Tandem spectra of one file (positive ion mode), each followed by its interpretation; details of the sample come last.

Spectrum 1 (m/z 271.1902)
95.0861;1000[C7H11+] 109.1016;734[C8H13+] 81.0705;626[C6H9+] 83.0860;509[C6H11+] 97.1017;428[C7H13+]
217.1957;355 123.1170;323[C9H15+] 121.1016;318[C9H13+] 135.1166;308[C10H15+] 235.2056;240
111.1170;222[C8H15+] 133.1017;191[C10H13+] 137.1326;177[C10H17+] 147.1170;169[C11H15+] 119.0857;165[C9H11+]
151.1484;162[C11H19+] 93.0704;161[C7H9+] 161.1328;151[C12H17+]
Result: Ion formula C15H27O4+; adduct and structure open. It comes off at 10.3 min.

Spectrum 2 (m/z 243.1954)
95.0860;1000[C7H11+] 243.1956;860[C14H27O3+ (precursor)] 109.1015;718[C8H13+] 81.0705;531[C6H9+] 83.0861;508[C6H11+]
97.1016;388[C7H13+] 123.1171;380[C9H15+] 189.1638;338[C14H21+] 179.1795;260[C13H23+] 107.0859;142[C8H11+]
133.1013;130[C10H13+] 147.1168;124[C11H15+] 225.1847;98[C14H25O2+] 93.0704;96[C7H9+] 197.1899;91[C13H25O+]
149.1324;86[C11H17+] 207.1745;84[C14H23O+] 121.1013;72[C9H13+]
Result: Level 3: related to the [M+H-H2O]+ ion of Brassylic acid, O=C(O)CCCCCCCCCCCC(=O)O, with +CH4 (+16.0313 Da). (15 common, 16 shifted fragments) That gives C14H27O3+. The link is tentative. It comes off at 9.6 min.

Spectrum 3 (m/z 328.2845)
293.2475;1000[C19H33O2+] 95.0860;719[C7H11+] 293.2113;662 81.0705;644[C6H9+] 215.1642;581[C12H23O3+]
147.1168;522[C11H15+] 229.1797;510[C13H25O3+] 109.1016;504[C8H13+] 275.2009;440 123.1171;424[C9H15+]
183.1381;392[C11H19O2+] 275.2369;350[C19H31O+] 137.1328;253[C10H17+] 251.2369;243[C17H31O+] 161.1324;239[C12H17+]
165.1273;237[C11H17O+] 121.1013;235[C9H13+] 135.1169;233[C10H15+]
Result: Ion formula C19H38NO3+; adduct and structure open. It comes off at 10.2 min.

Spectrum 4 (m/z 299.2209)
299.2210;1000[C17H31O4+ (precursor)] 263.2005;996[C17H27O2+] 121.1014;526[C9H13+] 93.0704;321[C7H9+] 135.1169;320[C10H15+]
217.1951;286[C16H25+] 95.0860;254[C7H11+] 107.0859;242[C8H11+] 81.0705;232[C6H9+] 161.1325;224[C12H17+]
133.1012;219[C10H13+] 235.2056;202[C16H27O+] 147.1168;191[C11H15+] 83.0861;168[C6H11+] 97.1016;160[C7H13+]
109.1015;149[C8H13+] 79.0548;144[C6H7+] 119.0857;143[C9H11+]
Result: Ion formula C17H31O4+; adduct and structure open. It comes off at 10.0 min.

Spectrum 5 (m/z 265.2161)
265.2167;1000[C17H29O2+ (precursor)] 121.1014;573[C9H13+] 95.0861;547[C7H11+] 81.0705;416[C6H9+] 97.0652;357[C6H9O+]
247.2058;356[C17H27O+] 135.1169;342[C10H15+] 107.0859;340[C8H11+] 147.1169;340[C11H15+] 109.1016;309[C8H13+]
93.0704;286[C7H9+] 133.1015;270[C10H13+] 229.1951;253[C17H25+] 79.0549;206[C6H7+] 119.0858;192[C9H11+]
149.1329;169[C11H17+] 105.0703;144[C8H9+] 83.0861;138[C6H11+]
Result: Ion formula C17H29O2+; adduct and structure open. It comes off at 10.1 min.

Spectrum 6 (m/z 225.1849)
197.1537;1000[C12H21O2+] 95.0860;705[C7H11+] 109.1015;512[C8H13+] 81.0705;463[C6H9+] 83.0862;312[C6H11+]
123.1169;188[C9H15+] 135.1168;140[C10H15+] 189.1634;139[C14H21+] 93.0704;135[C7H9+] 97.1017;135[C7H13+]
133.1013;124 153.0660;120 107.0858;116[C8H11+] 201.9735;106 113.9640;106
156.9755;102 161.1326;102[C12H17+] 179.1431;101[C12H19O+]
Result: Ion formula C14H25O2+; adduct and structure open. It comes off at 9.7 min.

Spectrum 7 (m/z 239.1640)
95.0860;1000[C7H11+] 81.0705;719[C6H9+] 109.1016;583[C8H13+] 83.0862;309[C6H11+] 97.1017;256[C7H13+]
121.1014;233[C9H13+] 123.1171;219[C9H15+] 93.0704;135[C7H9+] 203.1792;118 107.0860;108[C8H11+]
119.0858;105[C9H11+] 147.1171;105[C11H15+] 137.1324;102 133.1012;98[C10H13+] 79.0549;96[C6H7+]
111.1172;86[C8H15+] 135.1173;76[C10H15+] 85.0654;74[C5H9O+]
Result: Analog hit: Dodecanedioic acid | O=C(O)CCCCCCCCCCC(=O)O | [M+H-H2O]+ | delta +26.0157 | +C2H2. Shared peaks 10, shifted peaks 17. That gives C14H23O3+. Treat the relationship as a lead only. It comes off at 10.0 min.

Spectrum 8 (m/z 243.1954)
229.1799;1000[C13H25O3+] 95.0861;695[C7H11+] 109.1016;553[C8H13+] 83.0861;342[C6H11+] 81.0705;317[C6H9+]
175.1483;249[C13H19+] 165.1639;243[C12H21+] 123.1171;132[C9H15+] 135.1170;118 97.1017;110[C7H13+]
93.0704;85[C7H9+] 211.1692;85[C13H23O2+] 147.1169;69[C11H15+] 183.1745;68[C12H23O+] 111.0808;67[C7H11O+]
133.1013;63[C10H13+] 119.0858;55[C9H11+] 101.0966;47[C6H13O+]
Result: Ion formula C14H27O3+; adduct and structure open. It comes off at 10.2 min.

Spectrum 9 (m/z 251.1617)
251.1620;1000[C13H24NaO3+ (precursor)] 161.1324;367[C12H17+] 97.0653;306[C6H9O+] 95.0861;234[C7H11+] 81.0705;224[C6H9+]
215.1800;214 107.0859;200[C8H11+] 121.1015;142[C9H13+] 119.0858;136[C9H11+] 123.0806;135[C8H11O+]
93.0704;129[C7H9+] 109.1016;128[C8H13+] 105.0704;125[C8H9+] 133.1012;122[C10H13+] 145.1012;118[C11H13+]
137.0963;113[C9H13O+] 159.1169;113[C12H15+] 135.1170;112[C10H15+]
Result: Likely formula C13H24O3 ([M+Na]+, ion C13H24NaO3+). Another ion of the same compound would help confirm this. It comes off at 9.9 min.

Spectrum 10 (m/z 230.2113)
213.1850;1000[C13H25O2+] 95.0861;155[C7H11+] 81.0705;114[C6H9+] 177.1639;95[C13H21+] 109.1016;72[C8H13+]
121.1014;69[C9H13+] 135.1170;65[C10H15+] 107.0860;53[C8H11+]
Result: Likely formula C13H24O2 ([M+NH4]+, ion C13H28NO2+). It comes off at 9.6 min.
Chance of each structure for C13H24O2 [M+NH4]+: 11-methyldodecane-2,10-dione, CC(=O)CCCCCCCC(=O)C(C)C, p=0.08; tridecane-2,12-dione, CC(=O)CCCCCCCCCC(C)=O, p=0.05; something else, p=0.87

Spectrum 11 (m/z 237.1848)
137.0962;1000[C9H13O+] 123.0807;996[C8H11O+] 151.1118;748[C10H15O+] 163.0389;611 237.1850;378[C15H25O2+ (precursor)]
149.0235;297 172.9778;206 119.0858;194[C9H11+] 95.0861;167[C7H11+] 219.1745;164[C15H23O+]
81.0704;148[C6H9+] 95.0495;139[C6H7O+] 93.0705;133[C7H9+] 201.1646;131[C15H21+] 109.1017;117[C8H13+]
161.1328;108[C12H17+] 81.0342;98[C5H5O+] 145.1017;97
Result: Ion formula C15H25O2+; adduct and structure open. It comes off at 9.8 min.

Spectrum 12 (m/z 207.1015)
207.1014;1000[C12H15O3+ (precursor)] 179.1065;320[C11H15O2+] 165.0908;293[C10H13O2+] 151.1120;272[C10H15O+] 119.0857;194[C9H11+]
115.9644;152 133.1013;138[C10H13+] 80.9484;127 161.0959;103[C11H13O+] 165.1135;102
109.1016;91[C8H13+] 109.0651;88[C7H9O+] 137.0957;76[C9H13O+] 105.0701;75[C8H9+] 81.0703;69[C6H9+]
95.0860;68[C7H11+] 107.0859;65[C8H11+] 189.0911;65[C12H13O2+]
Result: Ion formula C12H15O3+; adduct and structure open. It comes off at 9.8 min.

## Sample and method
MS platform: Q Exactive
Run type: blank
Title: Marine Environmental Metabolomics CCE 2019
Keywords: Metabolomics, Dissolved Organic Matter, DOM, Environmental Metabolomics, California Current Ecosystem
